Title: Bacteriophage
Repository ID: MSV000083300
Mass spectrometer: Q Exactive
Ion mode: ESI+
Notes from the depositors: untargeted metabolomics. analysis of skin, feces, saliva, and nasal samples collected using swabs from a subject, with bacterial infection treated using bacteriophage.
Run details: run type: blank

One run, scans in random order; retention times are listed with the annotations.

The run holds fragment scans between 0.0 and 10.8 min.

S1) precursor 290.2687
# large, over 15%
228.2323 [C14H30NO+ loss of C2H6O2]	290.2692 [precursor]
# small, up to 15%
57.0704 [C4H9+]	70.0655 [C4H8N+]	85.1018	88.0758 [C4H10NO+]	97.1013	102.0913 [C5H12NO+]	106.0864	118.0865 [C5H12NO2+]	184.2066	272.2585 [C16H34NO2+ loss of H2O]
S2) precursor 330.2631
# large, over 15%
312.2537 [C18H34NO3+ loss of H2O]	330.2649 [precursor]
# small, up to 15%
57.0706 [C4H9+]	80.9486	86.0601 [C4H8NO+]	100.0759 [C5H10NO+]	122.8856	178.0395	213.9074	223.1600	225.1844 [C14H25O2+]	266.2482 [C17H32NO+ loss of CH2O2 + H2O]
S3) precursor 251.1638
# large, over 15%
57.0704 [C4H9+]	139.0390 [C7H7O3+]	195.1015 [C11H15O3+ loss of C4H8]	251.1641 [precursor]
# small, up to 15%
69.0701 [C5H9+]	81.0336 [C5H5O+]	81.0700 [C6H9+]	93.0699 [C7H9+]	95.0492 [C6H7O+]	95.0855 [C7H11+]	97.0647 [C6H9O+]	107.0854 [C8H11+]	109.1012 [C8H13+]	121.1013 [C9H13+]	123.1169 [C9H15+]	135.1168 [C10H15+]	177.1271 [C12H17O+ loss of C3H6O2]	233.1902
S4) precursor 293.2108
# large, over 15%
57.0704 [C4H9+]	81.0336 [C5H5O+]	81.0700 [C6H9+]	93.0697 [C7H9+]	95.0491 [C6H7O+]	95.0855 [C7H11+]	109.0647 [C7H9O+]	109.1013 [C8H13+]	119.0854 [C9H11+]	121.1010 [C9H13+]	151.0753 [C9H11O2+]	179.1428 [C12H19O+]	233.1908 [C16H25O+ loss of C2H4O2]	235.1698 [C15H23O2+ loss of C3H6O]	275.2006 [C18H27O2+ loss of H2O]	293.2101 [precursor]
# small, up to 15%
123.0804 [C8H11O+]	123.1166 [C9H15+]
S5) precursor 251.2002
# large, over 15%
57.0703 [C4H9+]	71.0858 [C5H11+]	81.0336 [C5H5O+]	81.0699 [C6H9+]	93.0697 [C7H9+]	95.0855 [C7H11+]	107.0851 [C8H11+]	109.1011 [C8H13+]	121.1010 [C9H13+]	215.1794 [C16H23+ loss of 2 H2O]	233.1904 [C16H25O+ loss of H2O]	251.2002 [precursor]
# small, up to 15%
67.0545 [C5H7+]	97.0646 [C6H9O+]	109.0648 [C7H9O+]	123.1168 [C9H15+]	135.0801 [C9H11O+]	135.1166 [C10H15+]
S6) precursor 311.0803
# large, over 15%
92.0494 [C6H6N+]	108.0443 [C6H6NO+]	156.0112 [C6H6NO2S+]	156.0767 [C6H10N3O2+]	245.1031 [C12H13N4O2+ loss of H2O2S]	311.0805 [precursor]
# small, up to 15%
68.0498	110.0600 [C6H8NO+]	127.0501 [C5H7N2O2+]	154.0610 [C6H8N3O2+]	155.0687	173.0582	218.0229 [C6H8N3O4S+ loss of C6H7N]	230.0797	236.0332
S7) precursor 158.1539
# large, over 15%
102.0913 [C5H12NO+ loss of C4H8]	158.1540 [precursor]
# small, up to 15%
57.0704 [C4H9+]	116.1073	125.0026
S8) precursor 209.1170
# large, over 15%
57.0704 [C4H9+]	111.0442 [C6H7O2+ loss of C6H10O]	121.1009 [C9H13+ loss of C3H4O3]	125.0598 [C7H9O2+ loss of C5H8O]	153.0547 [C8H9O3+ loss of C4H8]	181.1223 [C11H17O2+ loss of CO]	191.1069 [C12H15O2+ loss of H2O]	209.1169 [precursor]
# small, up to 15%
81.0700 [C6H9+]	83.0492 [C5H7O+]	95.0855 [C7H11+]	107.0853 [C8H11+]	109.0284 [C6H5O2+]	135.0804 [C9H11O+ loss of C3H6O2]	135.1165 [C10H15+ loss of C2H2O3]	149.0959 [C10H13O+ loss of C2H4O2]	163.1121 [C11H15O+ loss of CH2O2]	191.1429
S9) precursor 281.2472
# large, over 15%
57.0704 [C4H9+]	67.0545 [C5H7+]	69.0702 [C5H9+]	71.0495 [C4H7O+]	71.0857 [C5H11+]	81.0700 [C6H9+]	83.0855 [C6H11+]	85.0648 [C5H9O+]	93.0699 [C7H9+]	95.0854 [C7H11+]	99.0440 [C5H7O2+]	107.0854 [C8H11+]	109.1011 [C8H13+]	121.1009 [C9H13+]	123.1167 [C9H15+]	149.1323 [C11H17+]	245.2272 [C18H29+ loss of 2 H2O]	281.2471 [precursor]
S10) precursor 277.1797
# large, over 15%
235.1693 [C15H23O2+ loss of C2H2O]	277.1798 [precursor]
# small, up to 15%
57.0704 [C4H9+]	59.0496 [C3H7O+]	87.0441	159.1167	179.1067 [C11H15O2+ loss of C6H10O]	183.1165	219.1382
S11) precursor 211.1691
# large, over 15%
57.0703 [C4H9+]	59.0496 [C3H7O+]	85.0284 [C4H5O2+]	97.0647 [C6H9O+]	99.0440 [C5H7O2+]	101.0960 [C6H13O+]	111.0804 [C7H11O+]	115.1118 [C7H15O+ loss of C6H8O]	137.0959 [C9H13O+ loss of C4H10O]	155.1065 [C9H15O2+ loss of C4H8]	193.1586 [C13H21O+ loss of H2O]	211.1690 [precursor]
# small, up to 15%
83.0856 [C6H11+]	95.0854 [C7H11+]	109.1011 [C8H13+]	127.0753 [C7H11O2+ loss of C6H12]	139.1116 [C9H15O+ loss of C4H8O]	141.0911 [C8H13O2+ loss of C5H10]
S12) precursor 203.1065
# large, over 15%
161.0961 [C11H13O+ loss of C2H2O]	185.0961 [C13H13O+ loss of H2O]	203.1066 [precursor]
# small, up to 15%
67.0546 [C5H7+]	87.0440 [C4H7O2+]	95.0492 [C6H7O+]	105.0700 [C8H9+ loss of C5H6O2]	121.0648 [C8H9O+ loss of C5H6O]	133.1010 [C10H13+ loss of C3H2O2]	147.0804 [C10H11O+ loss of C3H4O]	157.1011 [C12H13+ loss of CH2O2]	159.0806 [C11H11O+ loss of C2H4O]	160.0882	170.0726	173.0961 [C12H13O+ loss of CH2O]	174.0677 [C11H10O2+•]	175.0753 [C11H11O2+ loss of C2H4]	175.1116 [C12H15O+ loss of CO]
S13) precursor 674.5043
# large, over 15%
59.0496 [C3H7O+]	117.0908 [C6H13O2+]	175.1331 [C9H19O3+]
# small, up to 15%
57.0339 [C3H5O+]	115.0753 [C6H11O2+]	138.8168	201.2208	389.2762
S14) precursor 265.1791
# large, over 15%
57.0704 [C4H9+]	69.0702 [C5H9+]	81.0700 [C6H9+]	95.0855 [C7H11+]	109.1012 [C8H13+]	265.1798 [precursor]
# small, up to 15%
67.0545 [C5H7+]	81.0338 [C5H5O+]	83.0856 [C6H11+]	93.0699 [C7H9+]	97.0648 [C6H9O+]	107.0856 [C8H11+]	121.1012 [C9H13+]	123.1168 [C9H15+]	135.1169 [C10H15+]	191.1068 [C12H15O2+ loss of C4H10O]	209.1177 [C12H17O3+ loss of C4H8]	219.1747 [C15H23O+ loss of CH2O2]

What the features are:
S1 (290.2687): Likely formula C16H35NO3 ([M+H]+, ion C16H36NO3+). Retention 3.4 min.
Possible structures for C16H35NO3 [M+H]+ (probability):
- N,N-bis(2-hydroxyethyl)dodecan-1-amine oxide, CCCCCCCCCCCC[N+]([O-])(CCO)CCO: 0.23
- 2-[decyl-[2-(2-hydroxyethoxy)ethyl]amino]ethanol, CCCCCCCCCCN(CCO)CCOCCO: 0.21
- 1-[bis(2-hydroxyethyl)amino]dodecan-2-ol, CCCCCCCCCCC(O)CN(CCO)CCO: 0.05
- other: 0.51
S2 (330.2631): Likely formula C18H35NO4 ([M+H]+, ion C18H36NO4+). Confidence 0.91. Retention 3.7 min.
S3 (251.1638): Likely formula C15H22O3 ([M+H]+, ion C15H23O3+). Retention 4.7 min.
Possible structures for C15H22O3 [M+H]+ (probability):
- 3,5-Di-Tert-Butyl-4-Hydroxybenzoic Acid, CC(C)(C)c1cc(C(=O)O)cc(C(C)(C)C)c1O: 0.15
- other: 0.85
S4 (293.2108): Ion formula C18H29O3+; adduct and structure open. Retention 4.8 min.
S5 (251.2002): Ion formula C16H27O2+; adduct and structure open. Confidence 0.99. Retention 4.8 min.
S6 (311.0803): Neutral formula C12H14N4O4S ([M+H]+); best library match Sulfadimethoxine, SMILES COc1cc(NS(=O)(=O)c2ccc(N)cc2)nc(OC)n1. Ambiguous: Sulfadoxine (COc1ncnc(NS(=O)(=O)c2ccc(N)cc2)c1OC) fits too. Belongs to Benzenoids > Benzene and substituted derivatives. Retention 3.3 min.
S7 (158.1539): Likely formula C9H19NO ([M+H]+, ion C9H20NO+). Retention 3.6 min.
S8 (209.1170): Ion formula C12H17O3+; adduct and structure open. Retention 4.1 min.
S9 (281.2472): Ion formula C18H33O2+; adduct and structure open. Confidence 1.00. Retention 4.7 min.
Possible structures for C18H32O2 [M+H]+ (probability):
- octadec-9-ene-2,5-dione, CCCCCCCCC=CCCCC(=O)CCC(C)=O: 0.06
- other: 0.94
S10 (277.1797): Ion formula C17H25O3+; adduct and structure open. Confidence 0.99. Retention 4.2 min.
S11 (211.1691): Likely formula C13H22O2 ([M+H]+, ion C13H23O2+). Retention 4.8 min.
S12 (203.1065): Ion formula C13H15O2+; adduct and structure open. Retention 4.1 min.
S13 (674.5043): C33H68O12, seen as [M+NH4]+; assigned to PPG (11), CC(O)COC(C)COC(C)COC(C)COC(C)COC(C)COC(C)COC(C)COC(C)COC(C)COC(C)CO. Class: Organooxygen compounds. Retention 4.7 min.
Possible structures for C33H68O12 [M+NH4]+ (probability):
- PPG (11), CC(O)COC(C)COC(C)COC(C)COC(C)COC(C)COC(C)COC(C)COC(C)COC(C)COC(C)CO: 0.94
- other: 0.06
S14 (265.1791): Ion formula C16H25O3+; adduct and structure open. Confidence 1.00. Retention 4.6 min.
